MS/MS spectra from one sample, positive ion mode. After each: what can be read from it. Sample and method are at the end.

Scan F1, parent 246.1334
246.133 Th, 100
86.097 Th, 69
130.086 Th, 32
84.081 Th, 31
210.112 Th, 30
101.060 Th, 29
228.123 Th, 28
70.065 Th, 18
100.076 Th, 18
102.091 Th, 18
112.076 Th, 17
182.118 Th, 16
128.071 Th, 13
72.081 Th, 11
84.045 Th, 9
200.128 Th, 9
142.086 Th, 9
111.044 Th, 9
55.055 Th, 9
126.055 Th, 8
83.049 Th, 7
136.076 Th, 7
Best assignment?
Fragments: 228.123 C11H18NO4+, 210.112 C11H16NO3+, 130.086 C6H12NO2+, 101.060 C5H9O2+, 86.097 C5H12N+, 84.081 C5H10N+. Composition C11H20NO5+; not identified further. Confidence 0.99. Eluted at 0.4 min.

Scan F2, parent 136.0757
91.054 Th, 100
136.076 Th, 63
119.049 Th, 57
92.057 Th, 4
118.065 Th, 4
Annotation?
Peaks explained: 119.049 C8H7O+, 91.054 C7H7+. Composition C8H10NO+; not identified further. Possibly formed in the source. Confidence 1.00. Eluted at 0.3 min.

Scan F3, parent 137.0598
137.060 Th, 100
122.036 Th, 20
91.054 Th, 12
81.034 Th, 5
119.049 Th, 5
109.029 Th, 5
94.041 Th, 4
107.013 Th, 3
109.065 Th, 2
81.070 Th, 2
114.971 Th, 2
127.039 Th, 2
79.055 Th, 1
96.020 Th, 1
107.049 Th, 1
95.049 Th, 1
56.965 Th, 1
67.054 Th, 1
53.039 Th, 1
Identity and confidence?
Fragment formulas: 119.049 C8H7O+, 91.054 C7H7+, 81.034 C5H5O+. Composition C8H9O2+; not identified further. Confidence 1.00. Eluted at 0.9 min.

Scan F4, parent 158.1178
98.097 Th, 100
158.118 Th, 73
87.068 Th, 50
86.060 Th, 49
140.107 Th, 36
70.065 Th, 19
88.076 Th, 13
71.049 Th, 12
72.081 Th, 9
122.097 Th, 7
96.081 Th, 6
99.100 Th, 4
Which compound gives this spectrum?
Main product ions: 140.107 C8H14NO+, 98.097 C6H12N+, 88.076 C4H10NO+, 86.060 C4H8NO+, 71.049 C4H7O+, 70.065 C4H8N+. Likely formula C8H15NO2 ([M+H]+, ion C8H16NO2+). Confidence 0.76. Eluted at 0.7 min.

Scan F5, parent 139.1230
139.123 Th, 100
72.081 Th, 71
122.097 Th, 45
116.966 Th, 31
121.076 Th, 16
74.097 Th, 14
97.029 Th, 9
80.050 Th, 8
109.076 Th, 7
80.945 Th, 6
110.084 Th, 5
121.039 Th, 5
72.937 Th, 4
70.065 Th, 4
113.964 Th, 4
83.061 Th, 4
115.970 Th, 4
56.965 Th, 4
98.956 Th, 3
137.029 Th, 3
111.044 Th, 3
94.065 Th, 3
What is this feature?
Fragments: 122.097 C8H12N+, 72.081 C4H10N+. Composition C8H15N2+; not identified further. Confidence 0.99. Eluted at 0.6 min.

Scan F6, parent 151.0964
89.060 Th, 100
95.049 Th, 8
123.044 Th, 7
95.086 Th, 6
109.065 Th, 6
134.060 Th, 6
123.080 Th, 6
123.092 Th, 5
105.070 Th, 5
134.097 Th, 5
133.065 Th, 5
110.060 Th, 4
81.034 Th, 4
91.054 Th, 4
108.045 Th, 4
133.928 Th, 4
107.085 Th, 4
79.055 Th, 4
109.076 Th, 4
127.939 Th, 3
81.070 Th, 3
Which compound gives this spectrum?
Fragments: 89.060 C4H9O2+, 81.034 C5H5O+. Likely formula C6H14O4 ([M+H]+, ion C6H15O4+). Confidence 0.95. Eluted at 0.9 min.
Candidates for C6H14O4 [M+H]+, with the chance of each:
- Triethylene glycol, OCCOCCOCCO (52%)
- not listed (48%)

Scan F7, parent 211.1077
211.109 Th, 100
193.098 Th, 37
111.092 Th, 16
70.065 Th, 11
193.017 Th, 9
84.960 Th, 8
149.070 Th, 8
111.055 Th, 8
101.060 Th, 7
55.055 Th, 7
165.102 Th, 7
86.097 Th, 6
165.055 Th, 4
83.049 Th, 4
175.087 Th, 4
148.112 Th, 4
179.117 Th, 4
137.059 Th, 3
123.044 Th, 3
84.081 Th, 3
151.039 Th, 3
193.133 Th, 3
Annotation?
Assigned ions: 193.098 C10H13N2O2+, 111.092 C6H11N2+, 70.065 C4H8N+. Likely formula C10H14N2O3 ([M+H]+, ion C10H15N2O3+). Confidence 0.88. Eluted at 0.9 min.

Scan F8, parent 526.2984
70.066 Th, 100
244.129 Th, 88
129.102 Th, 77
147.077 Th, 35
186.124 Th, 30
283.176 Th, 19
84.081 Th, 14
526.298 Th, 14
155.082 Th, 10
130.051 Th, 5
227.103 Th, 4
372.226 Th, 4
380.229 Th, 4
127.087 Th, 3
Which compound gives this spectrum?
Fragment formulas: 244.129 C10H18N3O4+, 70.066 C4H8N+. Likely formula C23H39N7O7 ([M+H]+, ion C23H40N7O7+). Likely class: Polypeptides. Confidence 1.00. Eluted at 0.9 min.
Candidates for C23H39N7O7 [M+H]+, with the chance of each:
- NCCCCC(NC(=O)CNC(=O)C1CCCN1)C(=O)N1CCCC1C(=O)NC(CCC(N)=O)C(=O)O (in silico) (17%)
- NCCCCC(NC(=O)C1CCCN1C(=O)CN)C(=O)N1CCCC1C(=O)NC(CCC(N)=O)C(=O)O (in silico) (3%)
- not listed (80%)

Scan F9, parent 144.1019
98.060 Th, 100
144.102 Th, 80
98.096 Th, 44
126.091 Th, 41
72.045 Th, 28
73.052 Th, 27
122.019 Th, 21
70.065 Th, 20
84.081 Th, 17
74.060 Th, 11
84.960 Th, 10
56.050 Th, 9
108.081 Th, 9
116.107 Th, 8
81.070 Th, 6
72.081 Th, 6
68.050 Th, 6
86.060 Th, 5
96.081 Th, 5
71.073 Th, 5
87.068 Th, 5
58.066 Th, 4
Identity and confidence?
Main product ions: 126.091 C7H12NO+, 98.096 C6H12N+, 98.060 C5H8NO+, 84.081 C5H10N+, 72.045 C3H6NO+, 70.065 C4H8N+. Composition C7H14NO2+; not identified further. Confidence 0.99. Eluted at 0.5 min.

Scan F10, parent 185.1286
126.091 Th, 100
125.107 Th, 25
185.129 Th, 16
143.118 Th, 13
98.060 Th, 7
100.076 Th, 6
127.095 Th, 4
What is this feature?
Fragments: 126.091 C7H12NO+, 125.107 C7H13N2+. Composition C9H17N2O2+; not identified further. Likely class: Pyrrolidines. Confidence 1.00. Eluted at 0.6 min.

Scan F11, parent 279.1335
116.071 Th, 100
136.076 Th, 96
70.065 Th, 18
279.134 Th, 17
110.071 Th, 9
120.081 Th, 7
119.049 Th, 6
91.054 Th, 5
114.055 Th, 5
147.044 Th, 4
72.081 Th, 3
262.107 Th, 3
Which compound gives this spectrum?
Diagnostic: 136.076 tyrosine immonium, 120.081 phenylalanine immonium, 91.054 benzyl/tropylium. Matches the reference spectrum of tyrosyl-proline. Formula C14H18N2O4, ion [M+H]+, structure NC(Cc1ccc(O)cc1)C(=O)N1CCCC1C(=O)O. Compound class: Organic acids and derivatives / Carboxylic acids and derivatives. Eluted at 0.6 min.

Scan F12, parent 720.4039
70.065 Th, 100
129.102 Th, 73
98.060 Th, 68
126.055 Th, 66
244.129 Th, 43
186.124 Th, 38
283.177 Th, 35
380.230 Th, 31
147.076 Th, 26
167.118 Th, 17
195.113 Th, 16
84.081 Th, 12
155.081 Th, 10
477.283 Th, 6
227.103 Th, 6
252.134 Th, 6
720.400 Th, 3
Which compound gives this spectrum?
Peaks explained: 129.102 C6H13N2O+, 98.060 C5H8NO+, 70.065 C4H8N+. Likely formula C33H53N9O9 ([M+H]+, ion C33H54N9O9+). Likely class: Polypeptides. Confidence 0.99. Eluted at 0.4 min.
Candidates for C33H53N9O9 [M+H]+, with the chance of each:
- NCCCCC(NC(=O)CNC(=O)C1CCCN1C(=O)C1CCCN1C(=O)C1CCCN1)C(=O)N1CCCC1C(=O)NC(CCC(N)=O)C(=O)O (in silico) (19%)
- not listed (81%)

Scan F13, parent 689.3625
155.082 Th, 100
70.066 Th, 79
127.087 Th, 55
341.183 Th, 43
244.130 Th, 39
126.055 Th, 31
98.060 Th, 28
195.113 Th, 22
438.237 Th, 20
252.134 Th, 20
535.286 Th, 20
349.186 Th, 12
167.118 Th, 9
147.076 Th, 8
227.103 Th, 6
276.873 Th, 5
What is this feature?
Fragments: 155.082 C7H11N2O2+, 127.087 C6H11N2O+, 70.066 C4H8N+. Likely formula C32H48N8O9 ([M+H]+, ion C32H49N8O9+). Likely class: Polypeptides. Confidence 0.99. Eluted at 0.7 min.
Candidates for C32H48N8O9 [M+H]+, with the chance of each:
- NCC(=O)N1CCCC1C(=O)N1CCCC1C(=O)N1CCCC1C(=O)N1CCCC1C(=O)N1CCCC1C(=O)NC(CCC(N)=O)C(=O)O (in silico) (22%)
- not listed (78%)

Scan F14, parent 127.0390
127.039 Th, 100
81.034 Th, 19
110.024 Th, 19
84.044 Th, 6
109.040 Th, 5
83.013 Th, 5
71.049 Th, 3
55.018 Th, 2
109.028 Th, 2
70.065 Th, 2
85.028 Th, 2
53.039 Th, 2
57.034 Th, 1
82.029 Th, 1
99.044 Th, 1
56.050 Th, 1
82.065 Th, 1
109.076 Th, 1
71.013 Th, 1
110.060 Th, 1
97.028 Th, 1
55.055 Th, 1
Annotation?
Fragment formulas: 109.028 C6H5O2+, 85.028 C4H5O2+, 83.013 C4H3O2+, 81.034 C5H5O+, 71.049 C4H7O+, 55.018 C3H3O+. Composition C6H7O3+; not identified further. Confidence 0.99. Eluted at 0.4 min.

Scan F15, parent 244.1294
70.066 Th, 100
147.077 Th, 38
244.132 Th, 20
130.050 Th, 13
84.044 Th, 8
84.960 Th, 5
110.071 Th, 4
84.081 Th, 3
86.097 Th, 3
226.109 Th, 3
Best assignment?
Peaks explained: 147.077 C5H11N2O3+, 70.066 C4H8N+. Composition C10H18N3O4+; not identified further. Likely class: Carboxylic acids and derivatives. Confidence 1.00. Eluted at 0.7 min.

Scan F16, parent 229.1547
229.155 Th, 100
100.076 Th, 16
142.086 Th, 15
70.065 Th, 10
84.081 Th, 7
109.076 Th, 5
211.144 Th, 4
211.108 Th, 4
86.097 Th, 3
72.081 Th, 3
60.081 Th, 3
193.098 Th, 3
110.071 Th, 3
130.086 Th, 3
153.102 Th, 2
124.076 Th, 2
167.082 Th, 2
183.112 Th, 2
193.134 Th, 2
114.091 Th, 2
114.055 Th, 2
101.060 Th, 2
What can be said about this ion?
Fragment formulas: 142.086 C7H12NO2+, 100.076 C5H10NO+. Composition C11H21N2O3+; not identified further. Possibly formed in the source. Confidence 0.99. Eluted at 0.4 min.

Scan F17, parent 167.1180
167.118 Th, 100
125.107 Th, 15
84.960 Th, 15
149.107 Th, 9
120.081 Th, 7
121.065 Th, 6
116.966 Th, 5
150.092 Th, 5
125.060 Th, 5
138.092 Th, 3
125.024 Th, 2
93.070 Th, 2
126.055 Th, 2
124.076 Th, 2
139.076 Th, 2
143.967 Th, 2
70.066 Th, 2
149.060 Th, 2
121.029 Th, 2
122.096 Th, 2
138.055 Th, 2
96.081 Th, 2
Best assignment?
Fragments: 149.107 C9H13N2+, 125.107 C7H13N2+, 121.065 C8H9O+, 120.081 C8H10N+. Composition C9H15N2O+; not identified further. Confidence 0.98. Eluted at 0.7 min.

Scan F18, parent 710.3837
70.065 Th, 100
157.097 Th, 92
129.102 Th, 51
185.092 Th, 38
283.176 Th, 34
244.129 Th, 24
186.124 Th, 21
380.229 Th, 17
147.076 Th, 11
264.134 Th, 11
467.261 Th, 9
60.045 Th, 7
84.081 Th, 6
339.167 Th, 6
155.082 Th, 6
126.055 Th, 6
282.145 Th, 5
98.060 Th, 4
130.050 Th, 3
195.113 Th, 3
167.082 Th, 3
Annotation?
Main product ions: 157.097 C7H13N2O2+, 129.102 C6H13N2O+, 70.065 C4H8N+. Likely formula C31H51N9O10 ([M+H]+, ion C31H52N9O10+). Likely class: Polypeptides. Confidence 0.98. Eluted at 0.4 min.
Candidates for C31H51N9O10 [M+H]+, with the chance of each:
- NCCCCC(NC(=O)CNC(=O)C1CCCN1C(=O)C1CCCN1C(=O)C(N)CO)C(=O)N1CCCC1C(=O)NC(CCC(N)=O)C(=O)O (in silico) (13%)
- not listed (87%)

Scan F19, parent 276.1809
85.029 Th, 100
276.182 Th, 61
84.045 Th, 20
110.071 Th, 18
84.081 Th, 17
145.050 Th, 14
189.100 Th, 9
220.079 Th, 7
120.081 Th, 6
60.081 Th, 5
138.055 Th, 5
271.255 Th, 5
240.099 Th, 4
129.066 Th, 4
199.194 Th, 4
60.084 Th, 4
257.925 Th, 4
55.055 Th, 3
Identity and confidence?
Assigned ions: 85.029 C4H5O2+, 84.045 C4H6NO+. CAR 6:0;O, C13H25NO5, [M+H]+; acylcarnitine by its class-specific fragments. Eluted at 1.0 min.

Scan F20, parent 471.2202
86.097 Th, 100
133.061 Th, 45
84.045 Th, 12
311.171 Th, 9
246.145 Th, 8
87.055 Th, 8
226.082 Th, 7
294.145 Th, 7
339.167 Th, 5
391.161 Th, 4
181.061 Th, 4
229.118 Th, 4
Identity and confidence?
Main product ions: 246.145 C10H20N3O4+, 133.061 C4H9N2O3+, 86.097 C5H12N+, 84.045 C4H6NO+. Likely formula C19H30N6O8 ([M+H]+, ion C19H31N6O8+). Likely class: Polypeptides. Confidence 0.99. Eluted at 0.9 min.
Candidates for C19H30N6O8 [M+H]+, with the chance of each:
- CC(C)CC(NC(=O)C(CC(N)=O)NC(=O)C1CCC(=O)N1)C(=O)NC(CC(N)=O)C(=O)O (in silico) (20%)
- not listed (80%)

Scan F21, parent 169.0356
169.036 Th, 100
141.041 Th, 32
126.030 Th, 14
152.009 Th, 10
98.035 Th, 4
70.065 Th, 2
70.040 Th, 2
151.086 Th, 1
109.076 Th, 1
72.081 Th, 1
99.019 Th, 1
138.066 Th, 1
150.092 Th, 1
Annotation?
Assigned ions: 141.041 C4H5N4O2+, 126.030 C4H4N3O2+. [M+H]+ of Uric acid (C5H4N4O3); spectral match. O=c1[nH]c(=O)[nH]c2[nH]c(=O)[nH]c12. Belongs to Organoheterocyclic compounds > Imidazopyrimidines. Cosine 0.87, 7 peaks. Eluted at 0.3 min.

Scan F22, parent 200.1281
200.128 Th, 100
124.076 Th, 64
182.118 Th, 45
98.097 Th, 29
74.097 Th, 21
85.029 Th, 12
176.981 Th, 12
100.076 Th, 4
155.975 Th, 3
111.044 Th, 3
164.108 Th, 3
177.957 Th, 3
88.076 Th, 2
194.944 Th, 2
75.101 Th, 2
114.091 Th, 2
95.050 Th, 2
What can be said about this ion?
Fragments: 182.118 C10H16NO2+, 124.076 C7H10NO+, 98.097 C6H12N+, 74.097 C4H12N+. Likely formula C10H17NO3 ([M+H]+, ion C10H18NO3+). Confidence 0.76. Eluted at 0.9 min.

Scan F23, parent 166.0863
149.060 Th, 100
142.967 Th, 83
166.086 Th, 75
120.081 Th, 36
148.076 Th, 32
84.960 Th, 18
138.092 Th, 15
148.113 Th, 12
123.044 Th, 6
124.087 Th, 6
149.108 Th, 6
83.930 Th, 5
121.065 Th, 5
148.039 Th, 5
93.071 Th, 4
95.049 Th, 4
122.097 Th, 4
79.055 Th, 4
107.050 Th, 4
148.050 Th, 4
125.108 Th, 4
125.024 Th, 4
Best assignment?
Fragments: 149.060 C9H9O2+, 120.081 C8H10N+. Composition C9H12NO2+; not identified further. Confidence 1.00. Eluted at 0.8 min.

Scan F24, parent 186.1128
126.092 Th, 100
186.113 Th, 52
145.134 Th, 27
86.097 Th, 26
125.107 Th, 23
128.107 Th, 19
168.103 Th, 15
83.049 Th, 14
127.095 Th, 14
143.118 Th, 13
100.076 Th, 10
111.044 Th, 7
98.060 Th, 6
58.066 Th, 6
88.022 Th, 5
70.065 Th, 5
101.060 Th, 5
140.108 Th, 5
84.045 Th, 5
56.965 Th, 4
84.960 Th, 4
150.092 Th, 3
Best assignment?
Fragment formulas: 168.103 C9H14NO2+, 128.107 C7H14NO+, 126.092 C7H12NO+, 100.076 C5H10NO+, 86.097 C5H12N+, 83.049 C5H7O+. Composition C9H16NO3+; not identified further. Confidence 1.00. Eluted at 0.8 min.

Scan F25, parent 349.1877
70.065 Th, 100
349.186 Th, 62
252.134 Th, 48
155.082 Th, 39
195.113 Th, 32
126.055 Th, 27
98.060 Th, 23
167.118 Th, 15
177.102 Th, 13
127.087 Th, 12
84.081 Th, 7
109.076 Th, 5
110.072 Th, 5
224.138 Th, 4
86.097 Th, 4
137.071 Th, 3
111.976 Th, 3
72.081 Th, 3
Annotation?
Fragments: 252.134 C12H18N3O3+, 70.065 C4H8N+. Likely formula C17H24N4O4 ([M+H]+, ion C17H25N4O4+). Confidence 0.95. Eluted at 0.7 min.
Candidates, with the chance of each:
- O=C1NCC(=O)N2CCCC2C(=O)N2CCCC2C(=O)N2CCCC12 as [M+H]+ (in silico) (14%)
- O=C(O)C1CCCN1C(=O)CNC(=O)C1CCCN1C(=O)C1CCCN1 as [M+H-H2O]+ (in silico) (4%)
- not listed (82%)

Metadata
Organism or sample type: Homo sapiens
MS platform: Q Exactive
This injection: extract: 80% methanol; time: 12:00 h; material: saliva
Data set: SEED - Saliva Dataset
